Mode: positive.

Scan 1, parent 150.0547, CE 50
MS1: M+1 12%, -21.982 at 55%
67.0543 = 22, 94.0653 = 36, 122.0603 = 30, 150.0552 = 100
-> The ion is C8H8NO2+. RT = 3.2 min.
Fragment ions: 150.0552 C8H8NO2+ precursor | 122.0603 C7H8NO+ | 94.0653 C6H8N+ | 67.0543 C5H7+
Ranked candidates for C8H9NO3 [M+H-H2O]+: Pyridoxal, Cc1ncc(CO)c(C=O)c1O 0.33 | none of these 0.67

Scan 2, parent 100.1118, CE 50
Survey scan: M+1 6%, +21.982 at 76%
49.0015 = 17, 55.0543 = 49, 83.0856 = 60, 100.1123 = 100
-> The ion is C6H14N+. RT = 3.3 min.
Fragment ions: 100.1123 C6H14N+ precursor | 83.0856 C6H11+ | 55.0543 C4H7+

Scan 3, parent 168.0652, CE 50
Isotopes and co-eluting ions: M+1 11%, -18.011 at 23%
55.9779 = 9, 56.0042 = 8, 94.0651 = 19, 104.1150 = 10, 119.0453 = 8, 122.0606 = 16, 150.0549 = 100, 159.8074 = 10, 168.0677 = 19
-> Ion C8H10NO3+, likely [M+H]+ of C8H9NO3; structure open. RT = 3.3 min.
Fragment ions: 150.0549 C8H8NO2+ | 122.0606 C7H8NO+ | 94.0651 C6H8N+
Ranked candidates for C8H9NO3 [M+H]+: Pyridoxal, Cc1ncc(CO)c(C=O)c1O 0.14 | none of these 0.86

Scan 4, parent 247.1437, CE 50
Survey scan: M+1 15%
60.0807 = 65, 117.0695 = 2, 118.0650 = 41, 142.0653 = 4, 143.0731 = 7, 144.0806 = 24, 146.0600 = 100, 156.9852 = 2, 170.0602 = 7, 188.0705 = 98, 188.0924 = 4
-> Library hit: Hypaphorine; C14H18N2O2; [M+H]+; C[N+](C)(C)C(Cc1c[nH]c2ccccc12)C(=O)[O-]. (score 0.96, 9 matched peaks). RT = 3.2 min.
Fragment ions: 188.0705 C11H10NO2+ | 170.0602 C11H8NO+ | 146.0600 C9H8NO+ | 144.0806 C10H10N+ | 142.0653 C10H8N+ | 118.0650 C8H8N+ | 117.0695 C9H9+ | 60.0807 C3H10N+ protonated trimethylamine

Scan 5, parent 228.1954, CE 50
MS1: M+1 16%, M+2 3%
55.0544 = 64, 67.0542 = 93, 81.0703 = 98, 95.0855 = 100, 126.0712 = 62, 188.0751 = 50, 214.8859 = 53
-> The ion is C13H26NO2+. RT = 3.3 min.
Fragment ions: 95.0855 C7H11+ | 81.0703 C6H9+ | 67.0542 C5H7+ | 55.0544 C4H7+

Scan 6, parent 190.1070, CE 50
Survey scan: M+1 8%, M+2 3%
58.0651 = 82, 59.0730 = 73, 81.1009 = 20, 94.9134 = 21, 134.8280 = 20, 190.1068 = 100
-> The ion is C8H16NO4+. RT = 3.3 min.
Fragment ions: 190.1068 C8H16NO4+ precursor | 58.0651 C3H8N+

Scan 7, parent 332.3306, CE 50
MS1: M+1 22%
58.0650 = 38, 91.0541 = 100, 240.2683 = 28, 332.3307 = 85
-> Benzyl-dimethyl-tetradecylammonium, CCCCCCCCCCCCCC[N+](C)(C)Cc1ccccc1 or a close isomer (C23H42N, [M]+). Likely class: Benzene and substituted derivatives. RT = 3.3 min.
Fragment ions: 332.3307 C23H42N+ precursor | 240.2683 C16H34N+ | 91.0541 C7H7+ | 58.0650 C3H8N+
Ranked candidates for C23H42N [M]+: Benzyl-dimethyl-tetradecylammonium, CCCCCCCCCCCCCC[N+](C)(C)Cc1ccccc1 0.97 | none of these 0.03

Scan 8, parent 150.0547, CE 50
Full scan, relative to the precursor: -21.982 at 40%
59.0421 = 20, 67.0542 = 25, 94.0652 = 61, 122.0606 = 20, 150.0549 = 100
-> Ion C8H8NO2+, likely [M+H]+ of C8H7NO2; structure open. RT = 3.3 min.
Fragment ions: 150.0549 C8H8NO2+ precursor | 122.0606 C7H8NO+ | 94.0652 C6H8N+ | 67.0542 C5H7+
Ranked candidates: Pyridoxal, Cc1ncc(CO)c(C=O)c1O as [M+H-H2O]+ 0.14 | 3-methylpyridine-2,5-dicarbaldehyde, Cc1cc(C=O)cnc1C=O as [M+H]+ 0.03 | none of these 0.83

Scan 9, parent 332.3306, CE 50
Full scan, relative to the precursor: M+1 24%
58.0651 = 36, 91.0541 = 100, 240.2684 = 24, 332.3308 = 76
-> Benzyl-dimethyl-tetradecylammonium, CCCCCCCCCCCCCC[N+](C)(C)Cc1ccccc1 or a close isomer (C23H42N, [M]+). RT = 3.2 min.
Fragment ions: 332.3308 C23H42N+ precursor | 240.2684 C16H34N+ | 91.0541 C7H7+ | 58.0651 C3H8N+
Ranked candidates for C23H42N [M]+: Benzyl-dimethyl-tetradecylammonium, CCCCCCCCCCCCCC[N+](C)(C)Cc1ccccc1 0.97 | none of these 0.03

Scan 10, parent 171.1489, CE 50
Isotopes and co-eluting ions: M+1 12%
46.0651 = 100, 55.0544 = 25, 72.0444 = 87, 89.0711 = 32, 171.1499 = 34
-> Ion C9H19N2O+, likely [M+H]+ of C9H18N2O; structure open. Likely class: Organic carbonic acids and derivatives. RT = 3.2 min.
Fragment ions: 171.1499 C9H19N2O+ precursor | 89.0711 C3H9N2O+ | 72.0444 C3H6NO+ | 55.0544 C4H7+ | 46.0651 C2H8N+
Ranked candidates for C9H18N2O [M+H]+: 3-Cyclohexyl-1,1-dimethylurea, CN(C)C(=O)NC1CCCCC1 0.19 | none of these 0.81

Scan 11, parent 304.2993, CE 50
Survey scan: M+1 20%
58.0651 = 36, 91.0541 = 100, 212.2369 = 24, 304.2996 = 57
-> The ion is C21H38N+. RT = 3.2 min.
Fragment ions: 304.2996 C21H38N+ precursor | 212.2369 C14H30N+ | 91.0541 C7H7+ | 58.0651 C3H8N+

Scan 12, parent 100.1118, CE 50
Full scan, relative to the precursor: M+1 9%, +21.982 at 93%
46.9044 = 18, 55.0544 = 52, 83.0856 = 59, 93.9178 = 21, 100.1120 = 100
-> The ion is C6H14N+. RT = 3.2 min.
Fragment ions: 100.1120 C6H14N+ precursor | 83.0856 C6H11+ | 55.0544 C4H7+

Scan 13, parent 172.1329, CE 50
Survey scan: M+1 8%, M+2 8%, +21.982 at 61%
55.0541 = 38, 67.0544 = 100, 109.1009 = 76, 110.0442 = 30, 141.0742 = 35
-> The ion is C9H18NO2+. RT = 3.3 min.
Fragment ions: 109.1009 C8H13+ | 67.0544 C5H7+ | 55.0541 C4H7+

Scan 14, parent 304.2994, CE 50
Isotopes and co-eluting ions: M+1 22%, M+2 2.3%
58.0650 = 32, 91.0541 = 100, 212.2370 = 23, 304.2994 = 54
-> The ion is C21H38N+. RT = 3.3 min.
Fragment ions: 304.2994 C21H38N+ precursor | 212.2370 C14H30N+ | 91.0541 C7H7+ | 58.0650 C3H8N+

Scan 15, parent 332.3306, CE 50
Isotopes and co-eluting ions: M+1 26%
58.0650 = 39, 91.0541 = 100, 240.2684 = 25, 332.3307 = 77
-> Benzyl-dimethyl-tetradecylammonium, CCCCCCCCCCCCCC[N+](C)(C)Cc1ccccc1 or a close isomer (C23H42N, [M]+). Likely class: Benzene and substituted derivatives. RT = 3.3 min.
Fragment ions: 332.3307 C23H42N+ precursor | 240.2684 C16H34N+ | 91.0541 C7H7+ | 58.0650 C3H8N+
Ranked candidates for C23H42N [M]+: Benzyl-dimethyl-tetradecylammonium, CCCCCCCCCCCCCC[N+](C)(C)Cc1ccccc1 0.97 | none of these 0.03

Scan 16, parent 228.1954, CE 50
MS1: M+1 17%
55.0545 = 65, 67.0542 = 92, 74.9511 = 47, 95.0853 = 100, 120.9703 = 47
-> The ion is C13H26NO2+. RT = 3.2 min.
Fragment ions: 95.0853 C7H11+ | 67.0542 C5H7+ | 55.0545 C4H7+

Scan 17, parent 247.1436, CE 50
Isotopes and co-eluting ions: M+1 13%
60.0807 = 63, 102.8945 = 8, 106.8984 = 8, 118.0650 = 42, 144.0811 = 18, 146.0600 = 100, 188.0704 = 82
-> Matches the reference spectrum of Hypaphorine. Formula C14H18N2O2, ion [M+H]+, structure C[N+](C)(C)C(Cc1c[nH]c2ccccc12)C(=O)[O-]. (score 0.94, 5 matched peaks). RT = 3.3 min.
Fragment ions: 188.0704 C11H10NO2+ | 146.0600 C9H8NO+ | 144.0811 C10H10N+ | 118.0650 C8H8N+ | 60.0807 C3H10N+ protonated trimethylamine

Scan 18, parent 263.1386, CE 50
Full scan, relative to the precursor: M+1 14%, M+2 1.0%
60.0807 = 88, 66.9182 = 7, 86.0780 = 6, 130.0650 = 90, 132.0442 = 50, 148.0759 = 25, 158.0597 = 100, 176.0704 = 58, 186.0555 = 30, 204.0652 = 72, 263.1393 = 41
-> The ion is C14H19N2O3+. RT = 3.3 min.
Fragment ions: 263.1393 C14H19N2O3+ precursor | 204.0652 C11H10NO3+ | 186.0555 C11H8NO2+ | 176.0704 C10H10NO2+ | 158.0597 C10H8NO+ | 148.0759 C9H10NO+ | 132.0442 C8H6NO+ | 130.0650 C9H8N+ | 60.0807 C3H10N+
Ranked candidates for C14H18N2O3 [M]+: C[N+](C)(C)C(Cc1c[nH]c2ccc(O)cc12)C(=O)[O-] 0.30 | none of these 0.70

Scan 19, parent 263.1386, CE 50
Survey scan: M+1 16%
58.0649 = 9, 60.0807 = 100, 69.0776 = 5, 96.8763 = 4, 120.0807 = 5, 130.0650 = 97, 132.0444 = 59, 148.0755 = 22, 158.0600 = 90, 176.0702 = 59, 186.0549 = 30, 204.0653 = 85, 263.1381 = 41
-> The ion is C14H19N2O3+. RT = 3.2 min.
Fragment ions: 263.1381 C14H19N2O3+ precursor | 204.0653 C11H10NO3+ | 186.0549 C11H8NO2+ | 176.0702 C10H10NO2+ | 158.0600 C10H8NO+ | 148.0755 C9H10NO+ | 132.0444 C8H6NO+ | 130.0650 C9H8N+ | 120.0807 C8H10N+ | 60.0807 C3H10N+ | 58.0649 C3H8N+

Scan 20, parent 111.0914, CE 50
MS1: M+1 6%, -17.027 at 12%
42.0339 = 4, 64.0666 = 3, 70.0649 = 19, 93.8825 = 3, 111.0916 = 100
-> The ion is C6H11N2+. RT = 3.3 min.
Fragment ions: 111.0916 C6H11N2+ precursor | 70.0649 C4H8N+ | 42.0339 C2H4N+

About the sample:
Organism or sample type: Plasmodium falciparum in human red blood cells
Acquired on: Thermo Orbitrap Exploris 240
Run details: time: 12 h; treatment: vehicle (DMSO); strain: PfD7-GFP; health: infected; material: red blood cells; chromatography: HILIC; Atlantis Premier BEH Z-HILIC (100 x 2.1mm, 1.7um)
Study: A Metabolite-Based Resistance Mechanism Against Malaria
